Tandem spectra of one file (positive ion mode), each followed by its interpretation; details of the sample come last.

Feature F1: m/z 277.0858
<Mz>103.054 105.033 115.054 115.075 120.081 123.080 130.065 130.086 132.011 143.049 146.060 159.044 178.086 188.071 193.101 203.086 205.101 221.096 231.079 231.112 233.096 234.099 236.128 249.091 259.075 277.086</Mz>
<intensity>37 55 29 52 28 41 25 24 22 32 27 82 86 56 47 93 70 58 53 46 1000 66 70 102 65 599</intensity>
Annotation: Composition C18H13O3+; not identified further. Retention 2.7 min.
Annotated peaks: m/z 277.086 C18H13O3+ precursor; m/z 259.075 C18H11O2+; m/z 249.091 C17H13O2+; m/z 233.096 C17H13O+; m/z 221.096 C16H13O+; m/z 205.101 C16H13+; m/z 203.086 C16H11+; m/z 193.101 C15H13+; m/z 159.044 C10H7O2+; m/z 105.033 C7H5O+

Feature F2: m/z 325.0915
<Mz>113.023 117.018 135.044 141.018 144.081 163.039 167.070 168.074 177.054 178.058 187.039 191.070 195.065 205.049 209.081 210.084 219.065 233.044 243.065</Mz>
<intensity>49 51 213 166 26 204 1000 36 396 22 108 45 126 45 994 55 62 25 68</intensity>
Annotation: Composition C15H17O8+; not identified further. Retention 2.7 min.
Annotated peaks: m/z 243.065 C14H11O4+; m/z 219.065 C12H11O4+; m/z 209.081 C11H13O4+; m/z 205.049 C11H9O4+; m/z 195.065 C10H11O4+; m/z 191.070 C11H11O3+; m/z 187.039 C11H7O3+; m/z 177.054 C10H9O3+; m/z 167.070 C9H11O3+; m/z 163.039 C9H7O3+; m/z 141.018 C6H5O4+; m/z 135.044 C8H7O2+; m/z 117.018 C4H5O4+; m/z 113.023 C5H5O3+

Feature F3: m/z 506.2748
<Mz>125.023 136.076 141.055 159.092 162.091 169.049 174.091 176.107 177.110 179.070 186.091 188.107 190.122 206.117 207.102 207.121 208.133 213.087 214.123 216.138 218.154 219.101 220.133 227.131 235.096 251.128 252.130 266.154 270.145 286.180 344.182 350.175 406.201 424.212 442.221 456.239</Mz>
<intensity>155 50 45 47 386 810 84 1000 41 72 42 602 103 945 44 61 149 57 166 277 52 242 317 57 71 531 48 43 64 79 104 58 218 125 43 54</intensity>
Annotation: Ion C27H40NO8+, likely [M+H]+ of C27H39NO8; structure open. Retention 2.7 min.
Annotated peaks: m/z 456.239 C26H34NO6+; m/z 442.221 C25H32NO6+; m/z 424.212 C25H30NO5+; m/z 406.201 C25H28NO4+; m/z 344.182 C17H28O7+•; m/z 286.180 C18H24NO2+; m/z 266.154 C18H20NO+; m/z 251.128 C14H19O4+; m/z 235.096 C13H15O4+; m/z 220.133 C13H18NO2+; m/z 219.101 C13H15O3+; m/z 218.154 C14H20NO+; m/z 216.138 C14H18NO+; m/z 214.123 C14H16NO+; m/z 208.133 C12H18NO2+; m/z 207.102 C12H15O3+; m/z 206.117 C12H16NO2+; m/z 190.122 C12H16NO+; m/z 188.107 C12H14NO+; m/z 186.091 C12H12NO+; m/z 179.070 C10H11O3+; m/z 176.107 C11H14NO+; m/z 174.091 C11H12NO+; m/z 169.049 C8H9O4+; m/z 162.091 C10H12NO+; m/z 141.055 C7H9O3+; m/z 136.076 C8H10NO+; m/z 125.023 C6H5O3+

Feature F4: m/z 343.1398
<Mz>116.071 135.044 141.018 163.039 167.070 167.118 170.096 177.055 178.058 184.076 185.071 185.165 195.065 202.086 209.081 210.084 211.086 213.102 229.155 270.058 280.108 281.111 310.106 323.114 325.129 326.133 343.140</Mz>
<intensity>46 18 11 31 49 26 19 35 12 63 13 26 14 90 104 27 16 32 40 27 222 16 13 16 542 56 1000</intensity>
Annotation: Ion C17H19N4O4+, likely [M+H]+ of C17H18N4O4; structure open. Retention 2.7 min.
Annotated peaks: m/z 343.140 C17H19N4O4+ precursor; m/z 325.129 C17H17N4O3+; m/z 280.108 C16H14N3O2+; m/z 213.102 C13H13N2O+; m/z 209.081 C11H13O4+; m/z 202.086 C12H12NO2+; m/z 184.076 C12H10NO+; m/z 177.055 C10H9O3+; m/z 167.118 C9H15N2O+; m/z 167.070 C9H11O3+; m/z 163.039 C9H7O3+; m/z 116.071 C5H10NO2+

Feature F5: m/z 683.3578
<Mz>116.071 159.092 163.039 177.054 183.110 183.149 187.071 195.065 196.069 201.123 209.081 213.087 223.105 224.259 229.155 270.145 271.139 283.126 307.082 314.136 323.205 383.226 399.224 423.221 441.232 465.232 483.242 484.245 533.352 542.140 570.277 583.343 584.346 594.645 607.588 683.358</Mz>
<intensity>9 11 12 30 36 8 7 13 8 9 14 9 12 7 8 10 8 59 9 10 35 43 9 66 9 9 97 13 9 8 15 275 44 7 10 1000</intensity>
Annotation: Ion C29H52N6NaO11+, likely [M+Na]+ of C29H52N6O11; structure open. Class: Fatty Acyls. Retention 2.7 min.
Structure candidates for C29H52N6O11 [M+Na]+, most likely first: 0.31 N-Succinyldesferrioxamine B, CC(=O)N(O)CCCCCNC(=O)CCC(=O)N(O)CCCCCNC(=O)CCC(=O)N(O)CCCCCNC(=O)CCC(=O)O; 0.05 Fulvivirgamide B2, CC(=O)NCCCCCN(O)C(=O)CCC(=O)NCCCCCN(O)C(=O)CCC(=O)NCCCCCN(O)C(=O)CCC(=O)O; 0.64 none of these
Annotated peaks: m/z 683.358 C29H52N6NaO11+ precursor; m/z 583.343 C25H48N6NaO8+; m/z 483.242 C20H36N4NaO8+; m/z 323.205 C14H28N4NaO3+; m/z 283.126 C11H20N2NaO5+; m/z 223.105 C9H16N2NaO3+; m/z 209.081 C11H13O4+; m/z 195.065 C10H11O4+; m/z 183.110 C7H16N2NaO2+; m/z 177.054 C10H9O3+; m/z 163.039 C9H7O3+; m/z 159.092 C10H11N2+

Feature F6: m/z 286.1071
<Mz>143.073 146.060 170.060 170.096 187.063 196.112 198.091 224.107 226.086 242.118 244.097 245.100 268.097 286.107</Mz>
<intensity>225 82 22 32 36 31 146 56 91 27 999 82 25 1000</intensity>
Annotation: Composition C16H16NO4+; not identified further. Retention 2.8 min.
Annotated peaks: m/z 286.107 C16H16NO4+ precursor; m/z 244.097 C14H14NO3+; m/z 226.086 C14H12NO2+; m/z 224.107 C15H14NO+; m/z 198.091 C13H12NO+; m/z 146.060 C9H8NO+; m/z 143.073 C10H9N+•

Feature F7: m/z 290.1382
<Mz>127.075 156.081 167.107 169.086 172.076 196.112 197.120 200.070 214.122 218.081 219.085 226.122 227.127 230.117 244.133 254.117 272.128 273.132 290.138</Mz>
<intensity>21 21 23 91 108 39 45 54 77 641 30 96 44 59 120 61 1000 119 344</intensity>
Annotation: Composition C16H20NO4+; not identified further. Class: Quinolines and derivatives. Retention 2.8 min.
Annotated peaks: m/z 290.138 C16H20NO4+ precursor; m/z 272.128 C16H18NO3+; m/z 254.117 C16H16NO2+; m/z 244.133 C15H18NO2+; m/z 230.117 C14H16NO2+; m/z 226.122 C15H16NO+; m/z 218.081 C12H12NO3+; m/z 214.122 C14H16NO+; m/z 200.070 C12H10NO2+; m/z 172.076 C11H10NO+; m/z 169.086 C9H13O3+

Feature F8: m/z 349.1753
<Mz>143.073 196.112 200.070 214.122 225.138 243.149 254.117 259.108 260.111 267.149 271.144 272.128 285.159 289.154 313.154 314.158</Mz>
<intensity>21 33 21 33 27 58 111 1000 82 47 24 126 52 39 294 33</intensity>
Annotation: Ion C18H25N2O5+, likely [M+H]+ of C18H24N2O5; structure open. Class: Carboxylic acids and derivatives. Retention 2.8 min.
Annotated peaks: m/z 313.154 C18H21N2O3+; m/z 285.159 C17H21N2O2+; m/z 272.128 C16H18NO3+; m/z 267.149 C17H19N2O+; m/z 259.108 C14H15N2O3+; m/z 254.117 C16H16NO2+; m/z 243.149 C15H19N2O+

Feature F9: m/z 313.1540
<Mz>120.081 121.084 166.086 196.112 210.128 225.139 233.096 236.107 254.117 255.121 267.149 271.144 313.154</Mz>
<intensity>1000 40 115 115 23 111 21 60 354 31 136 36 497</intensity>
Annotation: C18H20N2O3, [M+H]+: Phe-Phe or an isomer (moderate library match). NC(Cc1ccccc1)C(=O)NC(Cc1ccccc1)C(=O)O. Class: Organic acids and derivatives / Carboxylic acids and derivatives. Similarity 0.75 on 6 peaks. May be an in-source fragment of F8. Retention 2.8 min.
Annotated peaks: m/z 313.154 C18H21N2O3+ precursor; m/z 267.149 C17H19N2O+; m/z 166.086 C9H12NO2+; m/z 120.081 C8H10N+

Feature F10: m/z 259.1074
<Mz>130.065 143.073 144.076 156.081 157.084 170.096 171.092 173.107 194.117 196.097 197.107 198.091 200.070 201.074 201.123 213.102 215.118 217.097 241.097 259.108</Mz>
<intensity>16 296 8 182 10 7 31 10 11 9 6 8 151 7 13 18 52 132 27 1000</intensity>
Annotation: Composition C14H15N2O3+; not identified further. Class: Carboxylic acids and derivatives. Retention 2.8 min.
Annotated peaks: m/z 259.108 C14H15N2O3+ precursor; m/z 241.097 C14H13N2O2+; m/z 217.097 C12H13N2O2+; m/z 215.118 C13H15N2O+; m/z 213.102 C13H13N2O+; m/z 200.070 C12H10NO2+; m/z 171.092 C11H11N2+; m/z 156.081 C11H10N+; m/z 143.073 C10H9N+•; m/z 130.065 C9H8N+

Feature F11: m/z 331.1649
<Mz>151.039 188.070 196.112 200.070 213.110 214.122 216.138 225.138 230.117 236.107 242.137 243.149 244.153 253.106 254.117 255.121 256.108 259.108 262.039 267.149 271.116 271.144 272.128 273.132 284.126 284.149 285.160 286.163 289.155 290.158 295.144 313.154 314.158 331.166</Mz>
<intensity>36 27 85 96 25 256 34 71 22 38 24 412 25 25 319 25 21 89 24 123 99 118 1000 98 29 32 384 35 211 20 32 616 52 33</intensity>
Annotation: Ion C18H23N2O4+, likely [M+H]+ of C18H22N2O4; structure open. Retention 2.8 min.
Annotated peaks: m/z 331.166 C18H23N2O4+ precursor; m/z 313.154 C18H21N2O3+; m/z 289.155 C16H21N2O3+; m/z 285.160 C17H21N2O2+; m/z 272.128 C16H18NO3+; m/z 271.144 C16H19N2O2+; m/z 267.149 C17H19N2O+; m/z 259.108 C14H15N2O3+; m/z 254.117 C16H16NO2+; m/z 243.149 C15H19N2O+; m/z 225.138 C15H17N2+; m/z 214.122 C14H16NO+; m/z 200.070 C12H10NO2+; m/z 196.112 C14H14N+

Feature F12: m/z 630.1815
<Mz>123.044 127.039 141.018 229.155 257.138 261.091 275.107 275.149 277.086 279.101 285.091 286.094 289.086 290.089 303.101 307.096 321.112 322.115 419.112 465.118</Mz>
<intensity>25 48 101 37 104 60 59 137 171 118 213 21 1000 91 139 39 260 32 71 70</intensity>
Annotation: Ion C30H32NO14+, likely [M+NH4]+ of C30H28O14; structure open. Retention 2.9 min.
Annotated peaks: m/z 465.118 C25H21O9+; m/z 419.112 C24H19O7+; m/z 321.112 C20H17O4+; m/z 303.101 C20H15O3+; m/z 289.086 C19H13O3+; m/z 285.091 C20H13O2+; m/z 279.101 C18H15O3+; m/z 277.086 C18H13O3+; m/z 275.149 C13H23O6+; m/z 275.107 C19H15O2+; m/z 261.091 C18H13O2+; m/z 257.138 C13H21O5+; m/z 141.018 C6H5O4+; m/z 127.039 C6H7O3+

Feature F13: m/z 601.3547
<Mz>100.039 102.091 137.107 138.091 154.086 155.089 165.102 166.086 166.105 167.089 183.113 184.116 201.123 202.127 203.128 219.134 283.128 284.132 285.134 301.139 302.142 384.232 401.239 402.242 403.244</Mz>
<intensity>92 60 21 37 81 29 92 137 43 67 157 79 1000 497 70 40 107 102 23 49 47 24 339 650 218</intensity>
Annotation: Ion C27H49N6O9+, likely [M+H]+ of C27H48N6O9; structure open. Retention 2.9 min.
Structure candidates for C27H48N6O9 [M+H]+, most likely first: 0.23 deferrioxamine E, O=C1CCC(O)=NCCCCCN(O)C(=O)CCC(O)=NCCCCCN(O)C(=O)CCC(O)=NCCCCCN1O; 0.77 none of these
Annotated peaks: m/z 401.239 C18H33N4O6+; m/z 301.139 C13H21N2O6+; m/z 283.128 C13H19N2O5+; m/z 219.134 C9H19N2O4+; m/z 201.123 C9H17N2O3+; m/z 183.113 C9H15N2O2+; m/z 166.086 C9H12NO2+; m/z 165.102 C9H13N2O+; m/z 154.086 C8H12NO2+; m/z 102.091 C5H12NO+; m/z 100.039 C4H6NO2+

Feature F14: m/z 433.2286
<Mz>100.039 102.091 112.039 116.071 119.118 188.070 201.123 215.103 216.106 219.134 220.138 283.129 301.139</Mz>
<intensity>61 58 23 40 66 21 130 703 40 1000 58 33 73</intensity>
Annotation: Ion C18H33N4O8+, likely [M+H]+ of C18H32N4O8; structure open. Class: Fatty Acyls. Retention 3.0 min.
Annotated peaks: m/z 301.139 C13H21N2O6+; m/z 219.134 C9H19N2O4+; m/z 215.103 C9H15N2O4+; m/z 201.123 C9H17N2O3+; m/z 119.118 C5H15N2O+; m/z 102.091 C5H12NO+; m/z 100.039 C4H6NO2+

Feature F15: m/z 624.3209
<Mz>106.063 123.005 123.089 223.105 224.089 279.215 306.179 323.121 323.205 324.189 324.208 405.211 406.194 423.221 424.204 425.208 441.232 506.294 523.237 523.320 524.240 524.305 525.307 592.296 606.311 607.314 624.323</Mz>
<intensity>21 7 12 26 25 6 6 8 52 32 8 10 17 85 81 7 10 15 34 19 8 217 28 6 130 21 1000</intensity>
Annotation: Ion C27H47N5NaO10+, likely [M+Na]+ of C27H47N5O10; structure open. Class: Macrolactams. Retention 3.1 min.
Structure candidates for C27H47N5O10 [M+Na]+, most likely first: 0.46 O=C1CCC(=O)N(O)CCCCCNC(=O)CCC(=O)N(O)CCCCCOC(=O)CCC(=O)N(O)CCCCCN1; 0.54 none of these
Annotated peaks: m/z 624.323 C27H47N5NaO10+ precursor; m/z 606.311 C27H45N5NaO9+; m/z 524.305 C23H43N5NaO7+; m/z 523.237 C22H36N4NaO9+; m/z 441.232 C18H34N4NaO7+; m/z 424.204 C15H30N5O9+; m/z 324.189 C14H27N3NaO4+; m/z 224.089 C9H15NNaO4+; m/z 223.105 C9H16N2NaO3+; m/z 123.089 C5H12N2Na+; m/z 106.063 C5H9NNa+

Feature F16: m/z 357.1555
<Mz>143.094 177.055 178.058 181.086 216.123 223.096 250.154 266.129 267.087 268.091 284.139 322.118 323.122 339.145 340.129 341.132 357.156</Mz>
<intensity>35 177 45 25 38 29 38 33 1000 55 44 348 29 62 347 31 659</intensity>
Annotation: Ion C18H21N4O4+, likely [M+H]+ of C18H20N4O4; structure open. Retention 3.1 min.
Annotated peaks: m/z 357.156 C18H21N4O4+ precursor; m/z 340.129 C18H18N3O4+; m/z 339.145 C18H19N4O3+; m/z 322.118 C18H16N3O3+; m/z 284.139 C16H18N3O2+; m/z 267.087 C14H11N4O2+; m/z 177.055 C10H9O3+

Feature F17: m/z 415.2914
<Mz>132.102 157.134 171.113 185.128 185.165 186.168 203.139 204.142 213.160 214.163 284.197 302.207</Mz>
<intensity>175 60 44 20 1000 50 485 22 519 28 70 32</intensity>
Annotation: Ion C20H39N4O5+, likely [M+H]+ of C20H38N4O5; structure open. Class: Polypeptides. Retention 3.1 min.
Structure candidates for C20H38N4O5 [M+H]+, most likely first: 0.04 CC(C)CC(NC(=O)C(C)NC(=O)C(CC(C)C)NC(=O)C(N)C(C)C)C(=O)O; 0.03 CCC(C)C(N)C(=O)NC(C(=O)NC(C)C(=O)NC(CC(C)C)C(=O)O)C(C)C (in silico); 0.03 CC(C)CC(N)C(=O)NC(C(=O)NC(C)C(=O)NC(CC(C)C)C(=O)O)C(C)C (in silico); 0.03 CCC(C)C(N)C(=O)NC(C(=O)NC(C)C(=O)NC(C(=O)O)C(C)CC)C(C)C (in silico); 0.87 none of these
Annotated peaks: m/z 284.197 C14H26N3O3+; m/z 213.160 C11H21N2O2+; m/z 203.139 C9H19N2O3+; m/z 185.165 C10H21N2O+; m/z 171.113 C8H15N2O2+; m/z 157.134 C8H17N2O+; m/z 132.102 C6H14NO2+

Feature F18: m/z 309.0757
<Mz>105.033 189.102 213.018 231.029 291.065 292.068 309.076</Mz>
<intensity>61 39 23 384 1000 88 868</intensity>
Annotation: Composition C18H13O5+; not identified further. Retention 3.2 min.
Annotated peaks: m/z 309.076 C18H13O5+ precursor; m/z 291.065 C18H11O4+; m/z 231.029 C12H7O5+; m/z 105.033 C7H5O+

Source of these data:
Source: Streptomyces sp.
Acquired on: Q Exactive
Preparation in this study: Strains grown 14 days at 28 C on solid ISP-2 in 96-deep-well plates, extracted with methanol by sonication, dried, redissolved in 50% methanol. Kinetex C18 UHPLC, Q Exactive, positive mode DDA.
Run details: extract: methanol; time: 14 days; medium: ISP-2 agar; method: C18 reversed phase, positive mode DDA, Q Exactive; material: culture extract
Study: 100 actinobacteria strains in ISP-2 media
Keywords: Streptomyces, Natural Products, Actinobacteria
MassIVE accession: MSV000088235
